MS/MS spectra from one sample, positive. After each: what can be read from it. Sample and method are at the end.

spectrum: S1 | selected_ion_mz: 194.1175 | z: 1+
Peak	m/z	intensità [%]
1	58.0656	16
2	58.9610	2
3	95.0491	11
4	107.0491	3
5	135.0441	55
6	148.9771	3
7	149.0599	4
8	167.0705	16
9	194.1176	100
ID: Composition C11H16NO2+; not identified further. (p = 0.97). Elutes at 635 s.
Annotated peaks: m/z 58.0656 C3H8N+ (C8H8O2 lost); m/z 95.0491 C6H7O+ (C5H9NO lost); m/z 107.0491 C7H7O+ (C4H9NO lost); m/z 135.0441 C8H7O2+ (C3H9N lost); m/z 149.0599 C9H9O2+ (C2H7N lost); m/z 194.1176 C11H16NO2+ precursor

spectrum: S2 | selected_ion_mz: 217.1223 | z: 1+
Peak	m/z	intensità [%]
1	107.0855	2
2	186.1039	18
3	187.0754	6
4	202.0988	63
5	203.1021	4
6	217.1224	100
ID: Composition C14H17O2+; not identified further. (p = 1.00). Elutes at 640 s.
Annotated peaks: m/z 186.1039 C13H14O+•; m/z 187.0754 C12H11O2+ (C2H6 lost); m/z 202.0988 C13H14O2+•; m/z 217.1224 C14H17O2+ precursor

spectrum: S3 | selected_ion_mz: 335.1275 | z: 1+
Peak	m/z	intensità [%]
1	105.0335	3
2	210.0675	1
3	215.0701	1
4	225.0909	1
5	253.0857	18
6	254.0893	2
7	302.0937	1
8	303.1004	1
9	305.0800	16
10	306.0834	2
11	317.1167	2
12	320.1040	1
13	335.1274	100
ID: Composition C21H19O4+; not identified further. (p = 1.00). Elutes at 645 s.
Annotated peaks: m/z 105.0335 C7H5O+; m/z 225.0909 C15H13O2+ (C6H6O2 lost); m/z 253.0857 C16H13O3+ (C5H6O lost); m/z 305.0800 C19H13O4+ (C2H6 lost); m/z 317.1167 C21H17O3+ (H2O lost); m/z 335.1274 C21H19O4+ precursor

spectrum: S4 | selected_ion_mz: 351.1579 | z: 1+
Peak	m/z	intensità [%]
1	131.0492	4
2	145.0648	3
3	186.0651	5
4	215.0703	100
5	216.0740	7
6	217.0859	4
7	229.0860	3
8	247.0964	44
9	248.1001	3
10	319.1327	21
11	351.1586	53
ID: Composition C22H23O4+; not identified further. (p = 0.99). Elutes at 648 s.
Annotated peaks: m/z 131.0492 C9H7O+; m/z 215.0703 C13H11O3+ (C9H12O lost); m/z 247.0964 C14H15O4+ (C8H8 lost); m/z 319.1327 C21H19O3+ (CH4O lost); m/z 351.1586 C22H23O4+ precursor

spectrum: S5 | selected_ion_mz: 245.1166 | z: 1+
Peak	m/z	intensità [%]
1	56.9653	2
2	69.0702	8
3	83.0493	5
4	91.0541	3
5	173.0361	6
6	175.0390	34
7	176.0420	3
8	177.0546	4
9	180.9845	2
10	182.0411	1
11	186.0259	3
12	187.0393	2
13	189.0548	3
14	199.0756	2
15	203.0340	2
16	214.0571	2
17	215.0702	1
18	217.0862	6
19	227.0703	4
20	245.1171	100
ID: Composition C15H17O3+; not identified further. (p = 0.95). Elutes at 652 s.
Annotated peaks: m/z 69.0702 C5H9+ (C10H8O3 lost); m/z 83.0493 C5H7O+ (C10H10O2 lost); m/z 91.0541 C7H7+ (C8H10O3 lost); m/z 175.0390 C10H7O3+ (C5H10 lost); m/z 177.0546 C10H9O3+ (C5H8 lost); m/z 187.0393 C11H7O3+ (C4H10 lost); m/z 189.0548 C11H9O3+ (C4H8 lost); m/z 199.0756 C13H11O2+ (C2H6O lost); m/z 217.0862 C13H13O3+ (C2H4 lost); m/z 245.1171 C15H17O3+ precursor
Ranked candidates for C15H16O3 [M+H]+: 2,2,3-trimethyl-3,4-dihydropyrano[3,2-g]chromen-8-one, CC1Cc2cc3ccc(=O)oc3cc2OC1(C)C, p=0.08; 2-ethyl-2-methyl-3,4-dihydropyrano[3,2-c]chromen-5-one, CCC1(C)CCc2c(c3ccccc3oc2=O)O1, p=0.04; other, p=0.88

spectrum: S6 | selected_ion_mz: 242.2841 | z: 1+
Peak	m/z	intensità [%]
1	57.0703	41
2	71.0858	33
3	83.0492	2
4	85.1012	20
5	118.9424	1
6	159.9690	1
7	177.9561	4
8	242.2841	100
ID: Composition C16H36N+; not identified further. (p = 1.00). Elutes at 654 s.
Annotated peaks: m/z 57.0703 C4H9+ (C12H27N lost); m/z 71.0858 C5H11+ (C11H25N lost); m/z 85.1012 C6H13+ (C10H23N lost); m/z 242.2841 C16H36N+ precursor

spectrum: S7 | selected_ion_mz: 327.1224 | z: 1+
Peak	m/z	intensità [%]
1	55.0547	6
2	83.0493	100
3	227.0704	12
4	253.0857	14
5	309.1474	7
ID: Composition C19H19O5+; not identified further. (p = 1.00). Elutes at 655 s.
Annotated peaks: m/z 55.0547 C4H7+; m/z 83.0493 C5H7O+; m/z 227.0704 C14H11O3+ (C5H8O2 lost); m/z 253.0857 C16H13O3+ (C3H6O2 lost)
Ranked candidates for C19H20O6 [M+H-H2O]+: CC(C)=CC(=O)OC1C(O)c2c(ccc3ccc(=O)oc23)OC1(C)C, p=0.07; CC(C)=CC(=O)OC1c2c(ccc3ccc(=O)oc23)OC(C)(C)C1O, p=0.03; other, p=0.90

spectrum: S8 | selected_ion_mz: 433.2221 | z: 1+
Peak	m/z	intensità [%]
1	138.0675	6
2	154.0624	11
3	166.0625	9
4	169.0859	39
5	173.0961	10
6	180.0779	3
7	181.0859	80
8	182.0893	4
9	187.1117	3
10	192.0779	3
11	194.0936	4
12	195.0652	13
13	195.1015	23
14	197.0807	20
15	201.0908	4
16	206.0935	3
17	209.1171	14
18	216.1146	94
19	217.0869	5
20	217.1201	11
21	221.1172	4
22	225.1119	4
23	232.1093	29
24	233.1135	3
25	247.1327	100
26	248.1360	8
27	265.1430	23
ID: 3,4-dimethyl-2,5-bis(3,4,5-trimethoxyphenyl)oxolane, C24H32O7, [M+H]+, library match (level 2). SMILES COc1cc(C2OC(c3cc(OC)c(OC)c(OC)c3)C(C)C2C)cc(OC)c1OC. Elutes at 657 s.
Annotated peaks: m/z 154.0624 C8H10O3+•; m/z 169.0859 C9H13O3+; m/z 173.0961 C12H13O+; m/z 181.0859 C10H13O3+; m/z 187.1117 C13H15O+; m/z 195.0652 C10H11O4+; m/z 195.1015 C11H15O3+; m/z 197.0807 C10H13O4+; m/z 209.1171 C12H17O3+; m/z 216.1146 C14H16O2+•; m/z 217.0869 C13H13O3+; m/z 221.1172 C13H17O3+; m/z 225.1119 C12H17O4+; m/z 232.1093 C14H16O3+•; m/z 247.1327 C15H19O3+ (C9H14O4 lost); m/z 265.1430 C15H21O4+ (C9H12O3 lost)

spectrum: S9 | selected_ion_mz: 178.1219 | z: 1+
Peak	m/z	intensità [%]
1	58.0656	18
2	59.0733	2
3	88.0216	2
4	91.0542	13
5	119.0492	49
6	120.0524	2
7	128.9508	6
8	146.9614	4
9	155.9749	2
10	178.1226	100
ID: Composition C11H16NO+; not identified further. (p = 1.00). Elutes at 659 s.
Annotated peaks: m/z 58.0656 C3H8N+ (C8H8O lost); m/z 91.0542 C7H7+ (C4H9NO lost); m/z 119.0492 C8H7O+ (C3H9N lost); m/z 178.1226 C11H16NO+ precursor
Ranked candidates for C11H16NO [M]+: (3-formylphenyl)methyl-trimethylazanium, C[N+](C)(C)Cc1cccc(C=O)c1, p=0.34; (2-formylphenyl)methyl-trimethylazanium, C[N+](C)(C)Cc1ccccc1C=O, p=0.27; trimethyl(phenacyl)azanium, C[N+](C)(C)CC(=O)c1ccccc1, p=0.16; (4-formylphenyl)methyl-trimethylazanium, C[N+](C)(C)Cc1ccc(C=O)cc1, p=0.04; other, p=0.19

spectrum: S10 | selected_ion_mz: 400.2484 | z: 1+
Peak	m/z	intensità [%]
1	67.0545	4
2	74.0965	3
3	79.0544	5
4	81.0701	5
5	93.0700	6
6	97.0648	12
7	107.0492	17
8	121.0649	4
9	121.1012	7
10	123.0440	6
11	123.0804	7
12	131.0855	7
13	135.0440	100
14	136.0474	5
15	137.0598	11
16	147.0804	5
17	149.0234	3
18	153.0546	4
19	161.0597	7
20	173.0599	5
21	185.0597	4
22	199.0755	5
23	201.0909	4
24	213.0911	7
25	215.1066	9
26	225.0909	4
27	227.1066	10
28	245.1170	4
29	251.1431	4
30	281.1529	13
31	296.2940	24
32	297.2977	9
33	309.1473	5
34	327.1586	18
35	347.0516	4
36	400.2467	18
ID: Composition C24H34NO4+; not identified further. (p = 0.99). Elutes at 659 s.
Annotated peaks: m/z 79.0544 C6H7+; m/z 81.0701 C6H9+; m/z 93.0700 C7H9+; m/z 97.0648 C6H9O+; m/z 107.0492 C7H7O+; m/z 121.0649 C8H9O+; m/z 121.1012 C9H13+; m/z 123.0440 C7H7O2+; m/z 123.0804 C8H11O+; m/z 131.0855 C10H11+; m/z 135.0440 C8H7O2+; m/z 137.0598 C8H9O2+; m/z 147.0804 C10H11O+; m/z 153.0546 C8H9O3+; m/z 161.0597 C10H9O2+; m/z 173.0599 C11H9O2+; m/z 185.0597 C12H9O2+; m/z 199.0755 C13H11O2+; m/z 201.0909 C13H13O2+ (C11H21NO2 lost); m/z 213.0911 C14H13O2+ (C10H21NO2 lost); m/z 215.1066 C14H15O2+ (C10H19NO2 lost); m/z 227.1066 C15H15O2+ (C9H19NO2 lost); m/z 251.1431 C18H19O+ (C6H15NO3 lost); m/z 281.1529 C19H21O2+ (C5H13NO2 lost); m/z 327.1586 C20H23O4+ (C4H11N lost); m/z 400.2467 C24H34NO4+ precursor

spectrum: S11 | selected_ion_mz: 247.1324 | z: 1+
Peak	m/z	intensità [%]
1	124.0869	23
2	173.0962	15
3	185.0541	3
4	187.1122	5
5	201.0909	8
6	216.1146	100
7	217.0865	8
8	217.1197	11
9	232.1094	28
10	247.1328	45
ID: Composition C15H19O3+; not identified further. (p = 1.00). Elutes at 660 s.
Annotated peaks: m/z 173.0962 C12H13O+ (C3H6O2 lost); m/z 187.1122 C13H15O+ (C2H4O2 lost); m/z 201.0909 C13H13O2+ (C2H6O lost); m/z 216.1146 C14H16O2+•; m/z 217.0865 C13H13O3+ (C2H6 lost); m/z 232.1094 C14H16O3+•; m/z 247.1328 C15H19O3+ precursor

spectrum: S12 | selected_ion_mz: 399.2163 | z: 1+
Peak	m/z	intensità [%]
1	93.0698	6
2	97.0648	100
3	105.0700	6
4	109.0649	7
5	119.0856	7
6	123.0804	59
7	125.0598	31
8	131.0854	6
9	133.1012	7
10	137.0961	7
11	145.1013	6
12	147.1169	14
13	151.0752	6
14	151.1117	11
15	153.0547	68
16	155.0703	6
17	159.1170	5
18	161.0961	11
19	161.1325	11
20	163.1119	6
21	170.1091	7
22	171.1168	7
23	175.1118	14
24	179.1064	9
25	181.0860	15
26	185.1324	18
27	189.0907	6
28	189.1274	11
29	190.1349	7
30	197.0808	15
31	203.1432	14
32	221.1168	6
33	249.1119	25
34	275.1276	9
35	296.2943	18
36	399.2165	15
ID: Composition C24H31O5+; not identified further. (p = 0.98). Elutes at 663 s.
Annotated peaks: m/z 93.0698 C7H9+; m/z 97.0648 C6H9O+; m/z 105.0700 C8H9+; m/z 109.0649 C7H9O+; m/z 119.0856 C9H11+; m/z 123.0804 C8H11O+; m/z 125.0598 C7H9O2+; m/z 131.0854 C10H11+; m/z 133.1012 C10H13+; m/z 137.0961 C9H13O+; m/z 145.1013 C11H13+; m/z 147.1169 C11H15+; m/z 151.0752 C9H11O2+; m/z 151.1117 C10H15O+; m/z 153.0547 C8H9O3+; m/z 155.0703 C8H11O3+; m/z 159.1170 C12H15+; m/z 161.0961 C11H13O+; m/z 161.1325 C12H17+; m/z 163.1119 C11H15O+; m/z 171.1168 C13H15+; m/z 175.1118 C12H15O+; m/z 179.1064 C11H15O2+; m/z 181.0860 C10H13O3+; m/z 185.1324 C14H17+; m/z 189.0907 C12H13O2+; m/z 189.1274 C13H17O+; m/z 197.0808 C10H13O4+; m/z 203.1432 C14H19O+ (C10H12O4 lost); m/z 221.1168 C13H17O3+ (C11H14O2 lost); m/z 249.1119 C14H17O4+ (C10H14O lost); m/z 275.1276 C16H19O4+ (C8H12O lost); m/z 399.2165 C24H31O5+ precursor

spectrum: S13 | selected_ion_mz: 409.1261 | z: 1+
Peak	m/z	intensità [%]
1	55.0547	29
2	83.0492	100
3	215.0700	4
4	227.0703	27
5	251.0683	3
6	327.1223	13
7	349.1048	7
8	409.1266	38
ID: Likely formula C21H22O7 ([M+Na]+, ion C21H22NaO7+). Likely class: Coumarins and derivatives. (p = 0.98). Elutes at 666 s.
Annotated peaks: m/z 55.0547 C4H7+; m/z 83.0492 C5H7O+; m/z 227.0703 C14H11O3+ (C7H11NaO4 lost); m/z 327.1223 C19H19O5+ (C2H3NaO2 lost); m/z 349.1048 C19H18NaO5+ (C2H4O2 lost); m/z 409.1266 C21H22NaO7+ precursor
Ranked candidates for C21H22O7 [M+Na]+: CC=C(C)C(=O)OC1C(OC(C)=O)c2c(ccc3ccc(=O)oc23)OC1(C)C, p=0.27; Samidin, CC(=O)OC1c2c(ccc3ccc(=O)oc23)OC(C)(C)C1OC(=O)C=C(C)C, p=0.22; CC=C(C)C(=O)OC1C(=O)Oc2c(ccc3c2C=CC(C)(C)O3)C1OC(C)=O, p=0.05; Isosamidin, CC(=O)OC1C(OC(=O)C=C(C)C)c2c(ccc3ccc(=O)oc23)OC1(C)C, p=0.04; other, p=0.42

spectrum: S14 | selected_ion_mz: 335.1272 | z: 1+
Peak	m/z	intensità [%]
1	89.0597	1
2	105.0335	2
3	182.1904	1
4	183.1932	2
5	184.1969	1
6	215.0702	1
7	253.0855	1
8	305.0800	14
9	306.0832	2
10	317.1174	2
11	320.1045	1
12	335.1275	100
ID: Level 3: C21H18O4 | [M+H]+ | Isopongaflavone or isomer | c1c(-c2ccccc2)oc2c3c(cc(OC)c2c1=O)OC(C)(C)C=C3 Alternative with the same formula: pongaflavone (COc1c(-c2ccccc2)oc2c3c(ccc2c1=O)OC(C)(C)C=C3). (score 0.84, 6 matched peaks). Elutes at 668 s.
Annotated peaks: m/z 105.0335 C7H5O+; m/z 215.0702 C13H11O3+ (C8H8O lost); m/z 305.0800 C19H13O4+ (C2H6 lost); m/z 317.1174 C21H17O3+ (H2O lost); m/z 335.1275 C21H19O4+ precursor

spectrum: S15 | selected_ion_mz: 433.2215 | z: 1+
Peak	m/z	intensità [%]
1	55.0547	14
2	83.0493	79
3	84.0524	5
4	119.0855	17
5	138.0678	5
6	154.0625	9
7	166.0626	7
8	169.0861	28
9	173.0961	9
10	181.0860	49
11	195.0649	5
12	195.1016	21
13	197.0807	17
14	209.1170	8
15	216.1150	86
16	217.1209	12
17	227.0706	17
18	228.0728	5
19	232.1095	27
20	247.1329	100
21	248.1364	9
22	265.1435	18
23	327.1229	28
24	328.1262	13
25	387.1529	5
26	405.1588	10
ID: Level 3: C24H32O7 | [M+H]+ | 3,4-dimethyl-2,5-bis(3,4,5-trimethoxyphenyl)oxolane or isomer | COc1cc(C2OC(c3cc(OC)c(OC)c(OC)c3)C(C)C2C)cc(OC)c1OC. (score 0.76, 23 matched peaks). Elutes at 668 s.
Annotated peaks: m/z 169.0861 C9H13O3+; m/z 173.0961 C12H13O+; m/z 181.0860 C10H13O3+; m/z 195.0649 C10H11O4+; m/z 195.1016 C11H15O3+; m/z 197.0807 C10H13O4+; m/z 209.1170 C12H17O3+; m/z 216.1150 C14H16O2+•; m/z 232.1095 C14H16O3+•; m/z 247.1329 C15H19O3+ (C9H14O4 lost); m/z 265.1435 C15H21O4+ (C9H12O3 lost)

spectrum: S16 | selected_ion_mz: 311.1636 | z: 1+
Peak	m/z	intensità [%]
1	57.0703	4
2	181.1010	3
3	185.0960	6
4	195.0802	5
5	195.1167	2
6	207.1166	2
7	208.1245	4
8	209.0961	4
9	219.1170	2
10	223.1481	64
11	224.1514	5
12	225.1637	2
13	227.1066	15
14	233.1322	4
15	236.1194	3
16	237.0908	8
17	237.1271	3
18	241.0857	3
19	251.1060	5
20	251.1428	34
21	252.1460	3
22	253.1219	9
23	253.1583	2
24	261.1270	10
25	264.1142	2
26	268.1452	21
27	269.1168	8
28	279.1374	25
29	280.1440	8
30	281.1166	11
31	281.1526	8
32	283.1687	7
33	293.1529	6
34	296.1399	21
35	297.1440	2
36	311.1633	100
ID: Composition C20H23O3+; not identified further. (p = 0.99). Elutes at 669 s.
Annotated peaks: m/z 57.0703 C4H9+; m/z 181.1010 C14H13+ (C6H10O3 lost); m/z 185.0960 C13H13O+ (C7H10O2 lost); m/z 195.0802 C14H11O+ (C6H12O2 lost); m/z 209.0961 C15H13O+ (C5H10O2 lost); m/z 223.1481 C17H19+ (C3H4O3 lost); m/z 227.1066 C15H15O2+ (C5H8O lost); m/z 233.1322 C18H17+ (C2H6O3 lost); m/z 237.0908 C16H13O2+ (C4H10O lost); m/z 237.1271 C17H17O+ (C3H6O2 lost); m/z 241.0857 C15H13O3+ (C5H10 lost); m/z 251.1060 C17H15O2+ (C3H8O lost); m/z 251.1428 C18H19O+ (C2H4O2 lost); m/z 253.1219 C17H17O2+ (C3H6O lost); m/z 261.1270 C19H17O+ (CH6O2 lost); m/z 268.1452 C18H20O2+•; m/z 269.1168 C17H17O3+ (C3H6 lost); m/z 279.1374 C19H19O2+ (CH4O lost); m/z 281.1166 C18H17O3+ (C2H6 lost); m/z 281.1526 C19H21O2+ (CH2O lost); m/z 283.1687 C19H23O2+ (CO lost); m/z 293.1529 C20H21O2+ (H2O lost); m/z 296.1399 C19H20O3+•; m/z 311.1633 C20H23O3+ precursor

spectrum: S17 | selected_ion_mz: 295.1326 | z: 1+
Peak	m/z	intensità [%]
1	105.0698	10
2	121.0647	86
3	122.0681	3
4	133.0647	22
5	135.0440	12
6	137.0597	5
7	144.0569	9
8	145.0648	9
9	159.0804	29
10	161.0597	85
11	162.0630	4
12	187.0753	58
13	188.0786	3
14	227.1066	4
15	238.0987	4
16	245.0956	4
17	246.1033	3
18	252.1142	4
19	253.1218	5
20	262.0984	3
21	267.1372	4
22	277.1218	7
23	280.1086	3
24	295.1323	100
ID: C19H18O3, seen as [M+H]+. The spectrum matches 1,5-bis(4-methoxyphenyl)penta-1,4-dien-3-one, COc1ccc(C=CC(=O)C=Cc2ccc(OC)cc2)cc1 (MSI level 2). Elutes at 671 s.
Annotated peaks: m/z 105.0698 C8H9+ (C11H10O3 lost); m/z 121.0647 C8H9O+ (C11H10O2 lost); m/z 133.0647 C9H9O+ (C10H10O2 lost); m/z 135.0440 C8H7O2+ (C11H12O lost); m/z 137.0597 C8H9O2+ (C11H10O lost); m/z 144.0569 C10H8O+•; m/z 145.0648 C10H9O+ (C9H10O2 lost); m/z 159.0804 C11H11O+ (C8H8O2 lost); m/z 161.0597 C10H9O2+ (C9H10O lost); m/z 187.0753 C12H11O2+ (C7H8O lost); m/z 227.1066 C15H15O2+ (C4H4O lost); m/z 245.0956 C18H13O+ (CH6O2 lost); m/z 253.1218 C17H17O2+ (C2H2O lost); m/z 267.1372 C18H19O2+ (CO lost); m/z 277.1218 C19H17O2+ (H2O lost); m/z 295.1323 C19H19O3+ precursor

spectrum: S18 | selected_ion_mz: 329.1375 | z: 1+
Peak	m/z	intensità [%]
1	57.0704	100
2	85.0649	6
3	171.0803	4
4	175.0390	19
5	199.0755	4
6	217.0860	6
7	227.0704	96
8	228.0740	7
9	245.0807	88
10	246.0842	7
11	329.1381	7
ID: Composition C19H21O5+; not identified further. (p = 0.99). Elutes at 679 s.
Annotated peaks: m/z 57.0704 C4H9+; m/z 85.0649 C5H9O+; m/z 175.0390 C10H7O3+ (C9H14O2 lost); m/z 199.0755 C13H11O2+ (C6H10O3 lost); m/z 217.0860 C13H13O3+ (C6H8O2 lost); m/z 227.0704 C14H11O3+ (C5H10O2 lost); m/z 245.0807 C14H13O4+ (C5H8O lost); m/z 329.1381 C19H21O5+ precursor

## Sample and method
MS platform: Q-Exactive plus
Sample metadata: run type: standard; method: MS1 resolution 17K, TOP8; material: NIH standard mixture; dose: concentration level 1
Title: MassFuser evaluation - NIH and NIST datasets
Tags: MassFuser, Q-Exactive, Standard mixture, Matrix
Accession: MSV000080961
